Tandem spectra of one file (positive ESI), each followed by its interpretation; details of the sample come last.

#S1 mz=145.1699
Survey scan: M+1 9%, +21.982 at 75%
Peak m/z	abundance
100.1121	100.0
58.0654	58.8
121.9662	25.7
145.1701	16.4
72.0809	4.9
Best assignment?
Ion C8H21N2+, likely [M+H]+ of C8H20N2; structure open. Class: Organonitrogen compounds. Estimated probability 0.99. RT = 3.1 min.
Assigned peaks: 145.1701 C8H21N2+ (precursor); 100.1121 C6H14N+ loss of C2H7N; 72.0809 C4H10N+ loss of C4H11N; 58.0654 C3H8N+ loss of C5H13N

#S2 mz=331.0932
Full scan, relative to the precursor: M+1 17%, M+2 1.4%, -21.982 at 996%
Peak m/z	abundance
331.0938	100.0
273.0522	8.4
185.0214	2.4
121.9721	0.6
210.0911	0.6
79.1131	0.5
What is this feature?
Composition C19H16NaO4+; not identified further. Estimated probability 0.92. RT = 3.1 min.
Assigned peaks: 331.0938 C19H16NaO4+ (precursor); 273.0522 C16H10NaO3+ loss of C3H6O; 185.0214 C9H6NaO3+

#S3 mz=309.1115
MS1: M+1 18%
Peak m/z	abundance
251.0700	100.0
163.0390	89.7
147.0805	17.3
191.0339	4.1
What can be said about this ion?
Ion C19H17O4+, likely [M+H]+ of C19H16O4; structure open. Estimated probability 1.00. RT = 3.0 min.
Assigned peaks: 251.0700 C16H11O3+ loss of C3H6O; 191.0339 C10H7O4+; 163.0390 C9H7O3+; 147.0805 C10H11O+

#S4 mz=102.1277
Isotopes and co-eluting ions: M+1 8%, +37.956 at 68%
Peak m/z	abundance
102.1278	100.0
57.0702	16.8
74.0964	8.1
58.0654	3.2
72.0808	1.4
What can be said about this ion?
Ion C6H16N+, likely [M+H]+ of C6H15N; structure open. Estimated probability 0.92. RT = 2.9 min.
Possible structures for C6H15N [M+H]+ (probability): Triethylamine, CCN(CC)CC, p=0.46; N,N-dimethylbutylamine, CCCCN(C)C, p=0.10; other, p=0.44
Assigned peaks: 102.1278 C6H16N+ (precursor); 74.0964 C4H12N+ loss of C2H4; 72.0808 C4H10N+ loss of C2H6; 58.0654 C3H8N+ loss of C3H8; 57.0702 C4H9+ loss of C2H7N

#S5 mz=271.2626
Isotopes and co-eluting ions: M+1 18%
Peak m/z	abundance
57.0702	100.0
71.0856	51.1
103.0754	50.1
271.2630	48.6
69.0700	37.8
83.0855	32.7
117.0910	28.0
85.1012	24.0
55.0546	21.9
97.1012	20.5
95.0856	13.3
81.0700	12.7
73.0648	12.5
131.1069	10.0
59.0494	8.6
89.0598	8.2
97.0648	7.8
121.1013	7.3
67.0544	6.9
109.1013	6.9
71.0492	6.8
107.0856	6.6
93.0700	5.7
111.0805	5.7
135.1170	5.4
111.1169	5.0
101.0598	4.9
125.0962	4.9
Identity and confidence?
Ion C17H35O2+, likely [M+H]+ of C17H34O2; structure open. Class: Fatty Acyls. Estimated probability 0.99. RT = 3.0 min.
Possible structures for C17H34O2 [M+H]+ (probability): Methyl hexadecanoate, CCCCCCCCCCCCCCCC(=O)OC, p=0.19; other, p=0.81
Assigned peaks: 271.2630 C17H35O2+ (precursor); 135.1170 C10H15+; 131.1069 C7H15O2+; 125.0962 C8H13O+; 121.1013 C9H13+; 117.0910 C6H13O2+; 111.1169 C8H15+; 111.0805 C7H11O+; 109.1013 C8H13+; 107.0856 C8H11+; 103.0754 C5H11O2+; 101.0598 C5H9O2+; 97.1012 C7H13+; 97.0648 C6H9O+; 95.0856 C7H11+; 93.0700 C7H9+; 85.1012 C6H13+; 83.0855 C6H11+; 81.0700 C6H9+; 73.0648 C4H9O+; 71.0856 C5H11+; 71.0492 C4H7O+; 69.0700 C5H9+; 67.0544 C5H7+; 59.0494 C3H7O+; 57.0702 C4H9+; 55.0546 C4H7+

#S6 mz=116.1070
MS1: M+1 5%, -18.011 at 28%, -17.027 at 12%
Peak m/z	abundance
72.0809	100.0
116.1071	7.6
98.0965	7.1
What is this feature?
Composition C6H14NO+; not identified further. Estimated probability 1.00. RT = 2.9 min.
Assigned peaks: 116.1071 C6H14NO+ (precursor); 98.0965 C6H12N+ loss of H2O; 72.0809 C4H10N+ loss of C2H4O

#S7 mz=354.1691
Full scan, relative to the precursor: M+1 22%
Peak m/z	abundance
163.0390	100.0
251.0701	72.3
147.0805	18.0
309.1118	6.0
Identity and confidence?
Best ion formula, uncertain: C21H24NO4+. Estimated probability 0.74. RT = 3.1 min.
Assigned peaks: 309.1118 C19H17O4+ loss of C2H7N; 251.0701 C16H11O3+; 163.0390 C9H7O3+; 147.0805 C10H11O+

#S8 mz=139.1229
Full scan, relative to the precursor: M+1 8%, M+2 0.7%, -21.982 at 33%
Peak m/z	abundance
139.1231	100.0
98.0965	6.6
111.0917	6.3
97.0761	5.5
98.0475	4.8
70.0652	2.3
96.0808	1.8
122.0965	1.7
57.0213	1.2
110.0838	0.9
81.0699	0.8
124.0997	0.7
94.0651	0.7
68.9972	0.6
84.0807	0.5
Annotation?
Composition C8H15N2+; not identified further. Estimated probability 0.98. RT = 2.9 min.
Assigned peaks: 139.1231 C8H15N2+ (precursor); 122.0965 C8H12N+ loss of NH3; 111.0917 C6H11N2+ loss of C2H4; 98.0965 C6H12N+ loss of C2H3N; 97.0761 C5H9N2+ loss of C3H6; 96.0808 C6H10N+ loss of C2H5N; 94.0651 C6H8N+ loss of C2H7N; 84.0807 C5H10N+ loss of C3H5N; 81.0699 C6H9+ loss of C2H6N2; 70.0652 C4H8N+ loss of C4H7N

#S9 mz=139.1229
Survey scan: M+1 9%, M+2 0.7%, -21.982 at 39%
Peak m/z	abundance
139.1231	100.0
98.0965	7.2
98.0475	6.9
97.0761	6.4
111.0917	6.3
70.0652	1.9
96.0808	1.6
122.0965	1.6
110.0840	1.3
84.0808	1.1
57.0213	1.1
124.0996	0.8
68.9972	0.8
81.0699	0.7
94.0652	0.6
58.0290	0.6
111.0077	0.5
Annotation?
Composition C8H15N2+; not identified further. Estimated probability 0.98. RT = 3.1 min.
Assigned peaks: 139.1231 C8H15N2+ (precursor); 122.0965 C8H12N+ loss of NH3; 111.0917 C6H11N2+ loss of C2H4; 98.0965 C6H12N+ loss of C2H3N; 97.0761 C5H9N2+ loss of C3H6; 96.0808 C6H10N+ loss of C2H5N; 94.0652 C6H8N+ loss of C2H7N; 84.0808 C5H10N+ loss of C3H5N; 81.0699 C6H9+ loss of C2H6N2; 70.0652 C4H8N+ loss of C4H7N

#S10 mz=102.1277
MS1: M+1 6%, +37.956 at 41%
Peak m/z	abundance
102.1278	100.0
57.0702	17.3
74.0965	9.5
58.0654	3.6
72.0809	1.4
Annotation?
Ion C6H16N+, likely [M+H]+ of C6H15N; structure open. Estimated probability 0.92. RT = 2.8 min.
Possible structures for C6H15N [M+H]+ (probability): Triethylamine, CCN(CC)CC, p=0.46; N,N-dimethylbutylamine, CCCCN(C)C, p=0.10; other, p=0.44
Assigned peaks: 102.1278 C6H16N+ (precursor); 74.0965 C4H12N+ loss of C2H4; 72.0809 C4H10N+ loss of C2H6; 58.0654 C3H8N+ loss of C3H8; 57.0702 C4H9+ loss of C2H7N

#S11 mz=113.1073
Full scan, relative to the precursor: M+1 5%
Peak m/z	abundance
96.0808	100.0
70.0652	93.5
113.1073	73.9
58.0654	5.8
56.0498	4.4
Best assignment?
Ion C6H13N2+, likely [M+H]+ of C6H12N2; structure open. Estimated probability 0.96. RT = 3.0 min.
Assigned peaks: 113.1073 C6H13N2+ (precursor); 96.0808 C6H10N+ loss of NH3; 70.0652 C4H8N+ loss of C2H5N; 58.0654 C3H8N+ loss of C3H5N; 56.0498 C3H6N+ loss of C3H7N

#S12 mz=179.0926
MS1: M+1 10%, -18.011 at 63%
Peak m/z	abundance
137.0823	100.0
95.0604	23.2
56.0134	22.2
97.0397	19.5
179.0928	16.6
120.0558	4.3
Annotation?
Composition C8H11N4O+; not identified further. Estimated probability 1.00. RT = 3.0 min.
Assigned peaks: 179.0928 C8H11N4O+ (precursor); 137.0823 C6H9N4+ loss of C2H2O; 120.0558 C6H6N3+ loss of C2H5NO; 97.0397 C4H5N2O+ loss of C4H6N2; 95.0604 C5H7N2+ loss of C3H4N2O; 56.0134 C2H2NO+

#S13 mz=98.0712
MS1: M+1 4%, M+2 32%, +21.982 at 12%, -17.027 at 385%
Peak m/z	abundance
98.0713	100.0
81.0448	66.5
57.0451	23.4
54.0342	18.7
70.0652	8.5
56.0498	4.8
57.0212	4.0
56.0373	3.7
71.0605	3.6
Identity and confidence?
Composition C4H8N3+; not identified further. Estimated probability 1.00. RT = 3.0 min.
Assigned peaks: 98.0713 C4H8N3+ (precursor); 81.0448 C4H5N2+ loss of NH3; 71.0605 C3H7N2+ loss of HCN; 57.0451 C2H5N2+ loss of C2H3N; 56.0498 C3H6N+ loss of CH2N2; 54.0342 C3H4N+ loss of CH4N2

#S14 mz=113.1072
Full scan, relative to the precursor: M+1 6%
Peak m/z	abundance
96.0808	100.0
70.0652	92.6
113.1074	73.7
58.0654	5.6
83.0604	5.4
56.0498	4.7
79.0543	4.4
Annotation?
Ion C6H13N2+, likely [M+H]+ of C6H12N2; structure open. Estimated probability 0.96. RT = 2.9 min.
Assigned peaks: 113.1074 C6H13N2+ (precursor); 96.0808 C6H10N+ loss of NH3; 83.0604 C4H7N2+ loss of C2H6; 70.0652 C4H8N+ loss of C2H5N; 58.0654 C3H8N+ loss of C3H5N; 56.0498 C3H6N+ loss of C3H7N

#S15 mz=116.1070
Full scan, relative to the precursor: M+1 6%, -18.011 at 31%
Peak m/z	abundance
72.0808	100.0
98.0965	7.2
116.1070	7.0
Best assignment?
Composition C6H14NO+; not identified further. Estimated probability 1.00. RT = 3.0 min.
Assigned peaks: 116.1070 C6H14NO+ (precursor); 98.0965 C6H12N+ loss of H2O; 72.0808 C4H10N+ loss of C2H4O

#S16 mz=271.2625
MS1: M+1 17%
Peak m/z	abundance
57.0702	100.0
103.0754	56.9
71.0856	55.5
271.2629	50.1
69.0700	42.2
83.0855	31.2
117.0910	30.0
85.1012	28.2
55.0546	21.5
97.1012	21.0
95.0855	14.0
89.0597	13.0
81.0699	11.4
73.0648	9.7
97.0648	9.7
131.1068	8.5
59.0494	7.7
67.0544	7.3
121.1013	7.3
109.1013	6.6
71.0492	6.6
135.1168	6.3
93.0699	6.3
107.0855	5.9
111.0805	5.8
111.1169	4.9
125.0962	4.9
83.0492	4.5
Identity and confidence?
Ion C17H35O2+, likely [M+H]+ of C17H34O2; structure open. Estimated probability 0.99. RT = 2.8 min.
Possible structures for C17H34O2 [M+H]+ (probability): Methyl hexadecanoate, CCCCCCCCCCCCCCCC(=O)OC, p=0.19; other, p=0.81
Assigned peaks: 271.2629 C17H35O2+ (precursor); 135.1168 C10H15+; 131.1068 C7H15O2+; 125.0962 C8H13O+; 121.1013 C9H13+; 117.0910 C6H13O2+; 111.1169 C8H15+; 111.0805 C7H11O+; 109.1013 C8H13+; 107.0855 C8H11+; 103.0754 C5H11O2+; 97.1012 C7H13+; 97.0648 C6H9O+; 95.0855 C7H11+; 93.0699 C7H9+; 85.1012 C6H13+; 83.0855 C6H11+; 83.0492 C5H7O+; 81.0699 C6H9+; 73.0648 C4H9O+; 71.0856 C5H11+; 71.0492 C4H7O+; 69.0700 C5H9+; 67.0544 C5H7+; 59.0494 C3H7O+; 57.0702 C4H9+; 55.0546 C4H7+

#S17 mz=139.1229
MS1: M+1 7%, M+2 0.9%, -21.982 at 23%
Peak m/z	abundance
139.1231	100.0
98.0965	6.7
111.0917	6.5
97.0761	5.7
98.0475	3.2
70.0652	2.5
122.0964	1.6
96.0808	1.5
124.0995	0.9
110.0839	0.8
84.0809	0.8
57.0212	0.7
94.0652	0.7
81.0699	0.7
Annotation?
Composition C8H15N2+; not identified further. Estimated probability 0.98. RT = 2.8 min.
Assigned peaks: 139.1231 C8H15N2+ (precursor); 122.0964 C8H12N+ loss of NH3; 111.0917 C6H11N2+ loss of C2H4; 98.0965 C6H12N+ loss of C2H3N; 97.0761 C5H9N2+ loss of C3H6; 96.0808 C6H10N+ loss of C2H5N; 94.0652 C6H8N+ loss of C2H7N; 84.0809 C5H10N+ loss of C3H5N; 81.0699 C6H9+ loss of C2H6N2; 70.0652 C4H8N+ loss of C4H7N

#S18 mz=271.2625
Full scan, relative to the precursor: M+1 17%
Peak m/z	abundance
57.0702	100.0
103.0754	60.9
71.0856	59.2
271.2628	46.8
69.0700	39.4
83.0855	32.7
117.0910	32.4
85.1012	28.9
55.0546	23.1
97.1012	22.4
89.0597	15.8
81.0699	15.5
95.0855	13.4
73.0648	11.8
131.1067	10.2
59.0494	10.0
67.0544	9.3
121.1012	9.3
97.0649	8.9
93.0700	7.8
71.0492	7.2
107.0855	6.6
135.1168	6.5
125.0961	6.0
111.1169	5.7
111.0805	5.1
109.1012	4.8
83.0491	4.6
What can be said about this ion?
Ion C17H35O2+, likely [M+H]+ of C17H34O2; structure open. Class: Fatty Acyls. Estimated probability 0.99. RT = 2.9 min.
Possible structures for C17H34O2 [M+H]+ (probability): Methyl hexadecanoate, CCCCCCCCCCCCCCCC(=O)OC, p=0.19; other, p=0.81
Assigned peaks: 271.2628 C17H35O2+ (precursor); 135.1168 C10H15+; 131.1067 C7H15O2+; 125.0961 C8H13O+; 121.1012 C9H13+; 117.0910 C6H13O2+; 111.1169 C8H15+; 111.0805 C7H11O+; 109.1012 C8H13+; 107.0855 C8H11+; 103.0754 C5H11O2+; 97.1012 C7H13+; 97.0649 C6H9O+; 95.0855 C7H11+; 93.0700 C7H9+; 85.1012 C6H13+; 83.0855 C6H11+; 83.0491 C5H7O+; 81.0699 C6H9+; 73.0648 C4H9O+; 71.0856 C5H11+; 71.0492 C4H7O+; 69.0700 C5H9+; 67.0544 C5H7+; 59.0494 C3H7O+; 57.0702 C4H9+; 55.0546 C4H7+

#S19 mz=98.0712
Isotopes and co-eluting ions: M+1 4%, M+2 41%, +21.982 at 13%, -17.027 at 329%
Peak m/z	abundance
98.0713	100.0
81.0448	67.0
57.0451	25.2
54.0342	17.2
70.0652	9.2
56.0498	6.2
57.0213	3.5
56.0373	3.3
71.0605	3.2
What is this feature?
Composition C4H8N3+; not identified further. Estimated probability 1.00. RT = 2.9 min.
Assigned peaks: 98.0713 C4H8N3+ (precursor); 81.0448 C4H5N2+ loss of NH3; 71.0605 C3H7N2+ loss of HCN; 57.0451 C2H5N2+ loss of C2H3N; 56.0498 C3H6N+ loss of CH2N2; 54.0342 C3H4N+ loss of CH4N2

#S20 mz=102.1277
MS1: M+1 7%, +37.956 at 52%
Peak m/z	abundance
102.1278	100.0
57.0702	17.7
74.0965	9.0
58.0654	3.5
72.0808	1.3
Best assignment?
Ion C6H16N+, likely [M+H]+ of C6H15N; structure open. Class: Organonitrogen compounds. Estimated probability 0.92. RT = 3.1 min.
Possible structures for C6H15N [M+H]+ (probability): Triethylamine, CCN(CC)CC, p=0.46; N,N-dimethylbutylamine, CCCCN(C)C, p=0.10; other, p=0.44
Assigned peaks: 102.1278 C6H16N+ (precursor); 74.0965 C4H12N+ loss of C2H4; 72.0808 C4H10N+ loss of C2H6; 58.0654 C3H8N+ loss of C3H8; 57.0702 C4H9+ loss of C2H7N

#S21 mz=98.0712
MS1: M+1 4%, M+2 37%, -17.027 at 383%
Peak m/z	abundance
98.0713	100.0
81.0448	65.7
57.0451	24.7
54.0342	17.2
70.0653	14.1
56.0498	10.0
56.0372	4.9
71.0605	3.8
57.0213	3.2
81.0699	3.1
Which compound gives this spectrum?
Composition C4H8N3+; not identified further. Estimated probability 1.00. RT = 3.1 min.
Assigned peaks: 98.0713 C4H8N3+ (precursor); 81.0448 C4H5N2+ loss of NH3; 71.0605 C3H7N2+ loss of HCN; 57.0451 C2H5N2+ loss of C2H3N; 56.0498 C3H6N+ loss of CH2N2; 54.0342 C3H4N+ loss of CH4N2

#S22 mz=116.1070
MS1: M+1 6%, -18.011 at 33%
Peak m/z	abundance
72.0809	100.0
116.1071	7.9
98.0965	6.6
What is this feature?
Composition C6H14NO+; not identified further. Estimated probability 1.00. RT = 3.1 min.
Assigned peaks: 116.1071 C6H14NO+ (precursor); 98.0965 C6H12N+ loss of H2O; 72.0809 C4H10N+ loss of C2H4O

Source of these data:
Source: Mus musculus
Instrument: Thermo Exactive Plus Orbitrap
Sample metadata: genotype: wild type; time: 9 h; method: HILIC, positive mode; treatment: medium control (no LPS, complete medium); material: bone marrow-derived macrophages; chromatography: HILIC; XBridge BEH Amide (150 x 2.1mm, 2.5um)
Study: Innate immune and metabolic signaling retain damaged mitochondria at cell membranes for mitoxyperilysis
